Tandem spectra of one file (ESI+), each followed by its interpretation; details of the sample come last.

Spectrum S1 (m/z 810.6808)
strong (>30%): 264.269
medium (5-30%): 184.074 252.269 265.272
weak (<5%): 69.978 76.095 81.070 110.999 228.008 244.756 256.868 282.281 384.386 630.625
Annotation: [M+H]+ of HexCer 18:1;O2/24:1, C48H91NO8 (rule-based lipid annotation). tR 10.4 min.
Peak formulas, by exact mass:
  252.269: C17H34N+
  264.269: C18H34N+

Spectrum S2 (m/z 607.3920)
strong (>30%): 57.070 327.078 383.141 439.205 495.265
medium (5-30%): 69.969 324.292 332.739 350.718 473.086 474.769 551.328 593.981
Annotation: Likely formula C38H55O4P ([M+H]+, ion C38H56O4P+). Confidence 0.96. tR 10.4 min.
Peak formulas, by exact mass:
  57.070: C4H9+
  327.078: C18H16O4P+
  383.141: C22H24O4P+
  495.265: C30H40O4P+
  551.328: C34H48O4P+ (C4H8 lost)
Possible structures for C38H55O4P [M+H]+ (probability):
  CC(C)(C)c1ccc(OP(=O)(Oc2ccc(C(C)(C)C)cc2C(C)(C)C)Oc2ccc(C(C)(C)C)cc2C(C)(C)C)cc1 (in silico) 0.15
  (2-tert-butylphenyl) bis(2,4-ditert-butylphenyl) phosphate, CC(C)(C)c1ccc(OP(=O)(Oc2ccccc2C(C)(C)C)Oc2ccc(C(C)(C)C)cc2C(C)(C)C)c(C(C)(C)C)c1 0.14
  something else 0.71

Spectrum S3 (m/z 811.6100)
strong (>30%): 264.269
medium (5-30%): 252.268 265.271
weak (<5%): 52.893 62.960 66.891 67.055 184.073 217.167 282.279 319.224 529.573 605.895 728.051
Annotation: Unknown. tR 10.5 min.

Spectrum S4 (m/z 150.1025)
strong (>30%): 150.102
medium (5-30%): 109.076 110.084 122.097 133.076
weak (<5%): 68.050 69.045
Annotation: The ion is C8H12N3+. Confidence 1.00. tR 11.2 min.
Peak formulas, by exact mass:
  68.050: C4H6N+ (C4H6N2 lost)
  69.045: C3H5N2+ (C5H7N lost)
  109.076: C6H9N2+ (C2H3N lost)
  133.076: C8H9N2+ (NH3 lost)
  150.102: C8H12N3+ (precursor)

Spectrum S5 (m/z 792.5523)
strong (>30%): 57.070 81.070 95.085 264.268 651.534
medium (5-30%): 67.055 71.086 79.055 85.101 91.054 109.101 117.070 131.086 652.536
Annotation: phosphatidylethanolamine; PE 40:6; C45H78NO8P; [M+H]+. tR 11.7 min.
Peak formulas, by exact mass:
  57.070: C4H9+
  67.055: C5H7+
  71.086: C5H11+
  79.055: C6H7+
  81.070: C6H9+
  85.101: C6H13+
  91.054: C7H7+
  95.085: C7H11+
  109.101: C8H13+
  117.070: C9H9+
  131.086: C10H11+
  264.268: C18H34N+
  651.534: C43H71O4+

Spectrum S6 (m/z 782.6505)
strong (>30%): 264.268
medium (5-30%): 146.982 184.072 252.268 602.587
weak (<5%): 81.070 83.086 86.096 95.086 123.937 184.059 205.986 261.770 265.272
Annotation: [M+H]+ of HexCer 18:1;O2/22:1, C46H87NO8 (rule-based lipid annotation). tR 11.7 min.
Peak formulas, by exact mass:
  252.268: C17H34N+
  264.268: C18H34N+
  602.587: C40H76NO2+

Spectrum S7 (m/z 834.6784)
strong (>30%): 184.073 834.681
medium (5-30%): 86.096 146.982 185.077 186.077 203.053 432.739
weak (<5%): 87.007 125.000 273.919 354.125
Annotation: Not annotated. tR 11.7 min.

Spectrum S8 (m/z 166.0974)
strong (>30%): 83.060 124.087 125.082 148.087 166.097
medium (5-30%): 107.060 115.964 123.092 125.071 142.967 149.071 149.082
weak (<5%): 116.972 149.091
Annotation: Likely formula C8H11N3O ([M+H]+, ion C8H12N3O+). Confidence 0.97. tR 11.7 min.
Peak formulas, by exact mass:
  83.060: C4H7N2+ (C4H5NO lost)
  107.060: C6H7N2+ (C2H5NO lost)
  123.092: C7H11N2+ (HNCO lost)
  124.087: C6H10N3+ (C2H2O lost)
  125.071: C6H9N2O+ (C2H3N lost)
  148.087: C8H10N3+ (H2O lost)
  149.071: C8H9N2O+ (NH3 lost)
  166.097: C8H12N3O+ (precursor)

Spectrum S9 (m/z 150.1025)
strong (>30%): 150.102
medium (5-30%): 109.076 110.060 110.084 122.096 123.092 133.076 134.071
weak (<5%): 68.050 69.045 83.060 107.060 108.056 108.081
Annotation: The ion is C8H12N3+. Confidence 1.00. tR 11.8 min.
Peak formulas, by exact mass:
  68.050: C4H6N+ (C4H6N2 lost)
  69.045: C3H5N2+ (C5H7N lost)
  83.060: C4H7N2+ (C4H5N lost)
  107.060: C6H7N2+ (C2H5N lost)
  108.056: C5H6N3+ (C3H6 lost)
  108.081: C7H10N+ (CH2N2 lost)
  109.076: C6H9N2+ (C2H3N lost)
  123.092: C7H11N2+ (HCN lost)
  133.076: C8H9N2+ (NH3 lost)
  134.071: C7H8N3+ (CH4 lost)
  150.102: C8H12N3+ (precursor)

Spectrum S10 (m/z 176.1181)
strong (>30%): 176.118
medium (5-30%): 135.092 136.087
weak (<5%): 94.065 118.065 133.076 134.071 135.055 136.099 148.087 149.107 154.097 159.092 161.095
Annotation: The ion is C10H14N3+. Confidence 0.99. tR 11.8 min.
Peak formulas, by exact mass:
  94.065: C6H8N+ (C4H6N2 lost)
  118.065: C8H8N+ (C2H6N2 lost)
  133.076: C8H9N2+ (C2H5N lost)
  134.071: C7H8N3+ (C3H6 lost)
  135.092: C8H11N2+ (C2H3N lost)
  136.087: C7H10N3+ (C3H4 lost)
  136.099: C8H12N2+•
  148.087: C8H10N3+ (C2H4 lost)
  149.107: C9H13N2+ (HCN lost)
  159.092: C10H11N2+ (NH3 lost)
  161.095: C9H11N3+•
  176.118: C10H14N3+ (precursor)

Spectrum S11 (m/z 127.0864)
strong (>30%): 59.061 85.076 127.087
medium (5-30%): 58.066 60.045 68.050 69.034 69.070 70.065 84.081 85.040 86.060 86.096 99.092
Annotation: The ion is C6H11N2O+. Confidence 1.00. tR 11.8 min.
Peak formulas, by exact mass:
  58.066: C3H8N+ (C3H3NO lost)
  59.061: C2H7N2+ (C4H4O lost)
  60.045: C2H6NO+ (C4H5N lost)
  68.050: C4H6N+ (C2H5NO lost)
  69.034: C4H5O+ (C2H6N2 lost)
  69.070: C5H9+ (CH2N2O lost)
  70.065: C4H8N+ (C2H3NO lost)
  84.081: C5H10N+ (HNCO lost)
  85.040: C3H5N2O+ (C3H6 lost)
  85.076: C4H9N2+ (C2H2O lost)
  86.060: C4H8NO+ (C2H3N lost)
  99.092: C5H11N2+ (CO lost)
  127.087: C6H11N2O+ (precursor)

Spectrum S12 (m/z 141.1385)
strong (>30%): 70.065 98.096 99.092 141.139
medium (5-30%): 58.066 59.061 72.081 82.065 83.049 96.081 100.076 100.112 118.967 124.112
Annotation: The ion is C8H17N2+. Confidence 0.99. tR 11.8 min.
Peak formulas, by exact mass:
  58.066: C3H8N+ (C5H9N lost)
  59.061: C2H7N2+ (C6H10 lost)
  70.065: C4H8N+ (C4H9N lost)
  72.081: C4H10N+ (C4H7N lost)
  82.065: C5H8N+ (C3H9N lost)
  96.081: C6H10N+ (C2H7N lost)
  98.096: C6H12N+ (C2H5N lost)
  99.092: C5H11N2+ (C3H6 lost)
  100.112: C6H14N+ (C2H3N lost)
  124.112: C8H14N+ (NH3 lost)
  141.139: C8H17N2+ (precursor)

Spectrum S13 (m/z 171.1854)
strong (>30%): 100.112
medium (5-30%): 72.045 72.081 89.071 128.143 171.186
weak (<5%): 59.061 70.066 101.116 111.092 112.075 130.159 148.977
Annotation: The ion is C10H23N2+. Confidence 0.98. tR 11.8 min.
Peak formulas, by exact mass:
  72.081: C4H10N+ (C6H13N lost)
  100.112: C6H14N+ (C4H9N lost)
  128.143: C8H18N+ (C2H5N lost)
  171.186: C10H23N2+ (precursor)

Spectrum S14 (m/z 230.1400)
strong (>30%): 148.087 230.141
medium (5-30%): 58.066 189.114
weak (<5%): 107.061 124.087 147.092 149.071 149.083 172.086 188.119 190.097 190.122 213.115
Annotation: The ion is C12H16N5+. Confidence 1.00. tR 11.8 min.
Peak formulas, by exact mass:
  58.066: C3H8N+
  107.061: C6H7N2+
  124.087: C6H10N3+
  148.087: C8H10N3+ (C4H6N2 lost)
  149.083: C7H9N4+ (C5H7N lost)
  172.086: C10H10N3+ (C2H6N2 lost)
  189.114: C10H13N4+ (C2H3N lost)
  230.141: C12H16N5+ (precursor)

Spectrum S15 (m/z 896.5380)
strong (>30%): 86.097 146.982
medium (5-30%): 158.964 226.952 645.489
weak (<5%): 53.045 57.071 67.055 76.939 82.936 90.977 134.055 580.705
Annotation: No annotation. tR 11.8 min.

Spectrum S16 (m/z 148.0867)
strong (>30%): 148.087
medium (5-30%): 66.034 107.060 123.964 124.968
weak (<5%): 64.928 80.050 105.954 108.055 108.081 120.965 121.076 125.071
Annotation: The ion is C8H10N3+. Confidence 1.00. tR 11.8 min.
Peak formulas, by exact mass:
  66.034: C4H4N+ (C4H6N2 lost)
  80.050: C5H6N+ (C3H4N2 lost)
  107.060: C6H7N2+ (C2H3N lost)
  108.055: C5H6N3+ (C3H4 lost)
  108.081: C7H10N+ (CN2 lost)
  121.076: C7H9N2+ (HCN lost)
  148.087: C8H10N3+ (precursor)

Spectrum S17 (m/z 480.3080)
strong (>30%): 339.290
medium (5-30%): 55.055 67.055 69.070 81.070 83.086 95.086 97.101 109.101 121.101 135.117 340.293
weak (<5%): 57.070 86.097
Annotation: Lipid: LPE 18:1 (C23H46NO7P, [M+H]+). tR 11.8 min.
Peak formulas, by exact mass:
  55.055: C4H7+
  57.070: C4H9+
  67.055: C5H7+
  69.070: C5H9+
  81.070: C6H9+
  83.086: C6H11+
  95.086: C7H11+
  97.101: C7H13+
  109.101: C8H13+
  121.101: C9H13+
  135.117: C10H15+
  339.290: C21H39O3+

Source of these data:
Species: Mus musculus
Instrument: Q Exactive
Preparation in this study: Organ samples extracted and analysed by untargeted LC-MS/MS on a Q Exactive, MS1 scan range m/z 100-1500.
Material: lung
Sex: female
Project: ABX 3D Mouse Plates 22-28
Repository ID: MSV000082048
